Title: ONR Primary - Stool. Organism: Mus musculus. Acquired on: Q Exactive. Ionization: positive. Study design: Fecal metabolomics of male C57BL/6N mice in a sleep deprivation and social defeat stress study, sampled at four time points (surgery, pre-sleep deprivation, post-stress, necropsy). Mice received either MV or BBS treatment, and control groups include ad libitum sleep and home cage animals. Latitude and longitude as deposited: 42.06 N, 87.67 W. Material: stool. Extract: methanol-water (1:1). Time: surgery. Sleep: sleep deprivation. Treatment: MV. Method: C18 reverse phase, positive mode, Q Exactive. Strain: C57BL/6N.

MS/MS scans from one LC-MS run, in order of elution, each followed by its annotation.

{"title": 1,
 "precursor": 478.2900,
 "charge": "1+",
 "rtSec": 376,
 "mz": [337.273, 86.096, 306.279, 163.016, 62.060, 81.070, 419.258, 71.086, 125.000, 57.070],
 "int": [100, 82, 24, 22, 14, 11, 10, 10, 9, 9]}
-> Level 3: LPE 18:2 | C23H44NO7P | [M+H]+.
Peak formulas, by exact mass: 57.070 C4H9+; 62.060 C2H8NO+; 71.086 C5H11+; 81.070 C6H9+; 163.016 C5H8O4P+; 306.279 C20H36NO+ (loss of C3H9O6P); 337.273 C21H37O3+ (loss of C2H8NO4P)

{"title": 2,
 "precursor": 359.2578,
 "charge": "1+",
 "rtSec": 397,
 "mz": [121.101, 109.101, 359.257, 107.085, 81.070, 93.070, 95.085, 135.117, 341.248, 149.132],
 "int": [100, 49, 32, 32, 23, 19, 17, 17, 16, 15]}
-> Composition C23H35O3+; not identified further. Estimated probability 1.00.
Peak formulas, by exact mass: 81.070 C6H9+; 93.070 C7H9+; 95.085 C7H11+; 107.085 C8H11+; 109.101 C8H13+; 121.101 C9H13+; 135.117 C10H15+; 149.132 C11H17+; 341.248 C23H33O2+ (loss of H2O); 359.257 C23H35O3+ precursor
Ranked candidates for C23H34O3 [M+H]+: CC12CCC(O)CC1CCC1C2CCC2(C)C(C3=CC(=O)OC3)CCC12 0.14; CC12CCC3C(CCC4(O)CCCCC34C)C1CCC2C1=CC(=O)OC1 0.13; CC12CCCCC1CCC1C2CCC2(C)C1CCC2(O)C1=CC(=O)OC1 0.11; CC12CCCCC1CCC1C2CCC2(C)C(C3=CC(=O)OC3)CC(O)C12 0.08; CC12CCCCC1CCC1C2CCC2(C)C(C3=CC(=O)OC3)CCC12O 0.08; other 0.46

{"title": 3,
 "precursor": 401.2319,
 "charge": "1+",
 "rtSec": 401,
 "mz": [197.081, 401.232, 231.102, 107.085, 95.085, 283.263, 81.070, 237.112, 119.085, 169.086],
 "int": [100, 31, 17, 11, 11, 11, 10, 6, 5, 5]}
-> Composition C24H33O5+; not identified further. Estimated probability 0.99.
Peak formulas, by exact mass: 81.070 C6H9+; 95.085 C7H11+; 107.085 C8H11+; 119.085 C9H11+; 169.086 C9H13O3+; 197.081 C10H13O4+; 231.102 C14H15O3+ (loss of C10H18O2); 237.112 C13H17O4+ (loss of C11H16O); 401.232 C24H33O5+ precursor

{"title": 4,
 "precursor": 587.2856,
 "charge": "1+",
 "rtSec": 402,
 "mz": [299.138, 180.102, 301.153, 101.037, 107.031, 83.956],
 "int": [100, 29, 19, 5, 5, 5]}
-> Composition C33H39N4O6+; not identified further. Estimated probability 0.99.
Peak formulas, by exact mass: 180.102 C10H14NO2+; 299.138 C17H19N2O3+; 301.153 C17H21N2O3+

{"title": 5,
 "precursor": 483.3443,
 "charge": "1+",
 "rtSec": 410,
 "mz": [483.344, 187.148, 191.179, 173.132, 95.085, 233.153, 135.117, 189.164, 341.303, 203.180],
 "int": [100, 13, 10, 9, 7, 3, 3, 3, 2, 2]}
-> Composition C31H47O4+; not identified further. Estimated probability 0.97.
Peak formulas, by exact mass: 95.085 C7H11+; 135.117 C10H15+; 173.132 C13H17+; 187.148 C14H19+; 189.164 C14H21+; 191.179 C14H23+; 203.180 C15H23+; 233.153 C15H21O2+; 483.344 C31H47O4+ precursor

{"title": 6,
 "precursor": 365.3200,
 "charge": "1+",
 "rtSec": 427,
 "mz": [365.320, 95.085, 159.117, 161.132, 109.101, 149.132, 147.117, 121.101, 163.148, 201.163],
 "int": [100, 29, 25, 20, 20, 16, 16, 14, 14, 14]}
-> Ion formula probably C27H41+. Estimated probability 0.88.
Peak formulas, by exact mass: 95.085 C7H11+; 109.101 C8H13+; 121.101 C9H13+; 147.117 C11H15+; 149.132 C11H17+; 159.117 C12H15+; 161.132 C12H17+; 163.148 C12H19+; 201.163 C15H21+ (loss of C12H20); 365.320 C27H41+ precursor

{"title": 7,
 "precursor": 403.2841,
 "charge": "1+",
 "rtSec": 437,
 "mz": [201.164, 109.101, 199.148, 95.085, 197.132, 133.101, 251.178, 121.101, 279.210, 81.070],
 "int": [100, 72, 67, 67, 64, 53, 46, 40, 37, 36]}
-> Ion formula probably C25H39O4+. Estimated probability 0.69.
Peak formulas, by exact mass: 81.070 C6H9+; 95.085 C7H11+; 109.101 C8H13+; 121.101 C9H13+; 133.101 C10H13+; 197.132 C15H17+; 199.148 C15H19+; 201.164 C15H21+

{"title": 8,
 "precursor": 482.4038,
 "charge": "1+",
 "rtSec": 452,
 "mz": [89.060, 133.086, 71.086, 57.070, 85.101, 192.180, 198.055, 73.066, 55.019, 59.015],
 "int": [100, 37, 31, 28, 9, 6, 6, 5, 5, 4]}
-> Likely formula C25H52O7 ([M+NH4]+, ion C25H56NO7+). Likely class: Organooxygen compounds. Estimated probability 0.95.
Peak formulas, by exact mass: 55.019 C3H3O+; 57.070 C4H9+; 71.086 C5H11+; 73.066 C4H9O+; 85.101 C6H13+
Ranked candidates for C25H52O7 [M+NH4]+: CCCCCCCCCCCCCOCCOCCOCCOCCOCCOCCO 0.30; CC(C)CCCCCCCCCCOCCOCCOCCOCCOCCOCCO 0.11; other 0.59

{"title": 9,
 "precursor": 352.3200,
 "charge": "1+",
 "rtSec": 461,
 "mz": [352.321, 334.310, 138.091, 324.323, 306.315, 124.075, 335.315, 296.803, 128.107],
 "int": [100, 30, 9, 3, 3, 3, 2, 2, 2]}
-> Likely formula C22H41NO2 ([M+H]+, ion C22H42NO2+). Estimated probability 0.71.
Peak formulas, by exact mass: 124.075 C7H10NO+; 128.107 C7H14NO+; 138.091 C8H12NO+; 306.315 C21H40N+ (loss of CH2O2); 334.310 C22H40NO+ (loss of H2O); 352.321 C22H42NO2+ precursor

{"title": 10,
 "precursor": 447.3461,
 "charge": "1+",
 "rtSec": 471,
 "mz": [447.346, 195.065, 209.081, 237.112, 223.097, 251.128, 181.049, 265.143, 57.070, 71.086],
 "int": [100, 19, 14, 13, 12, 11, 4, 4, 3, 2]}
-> Composition C28H47O4+; not identified further. Estimated probability 0.93.
Peak formulas, by exact mass: 57.070 C4H9+; 71.086 C5H11+; 181.049 C9H9O4+; 195.065 C10H11O4+; 209.081 C11H13O4+; 223.097 C12H15O4+; 237.112 C13H17O4+; 251.128 C14H19O4+ (loss of C14H28); 265.143 C15H21O4+ (loss of C13H26); 447.346 C28H47O4+ precursor

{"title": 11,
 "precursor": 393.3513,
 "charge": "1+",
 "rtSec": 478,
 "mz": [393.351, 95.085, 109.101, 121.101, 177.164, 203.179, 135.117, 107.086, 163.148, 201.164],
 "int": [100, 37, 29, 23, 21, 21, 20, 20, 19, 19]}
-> Ion formula probably C29H45+. Estimated probability 0.86.
Peak formulas, by exact mass: 95.085 C7H11+; 107.086 C8H11+; 109.101 C8H13+; 121.101 C9H13+; 135.117 C10H15+; 163.148 C12H19+; 177.164 C13H21+; 201.164 C15H21+ (loss of C14H24); 203.179 C15H23+ (loss of C14H22); 393.351 C29H45+ precursor
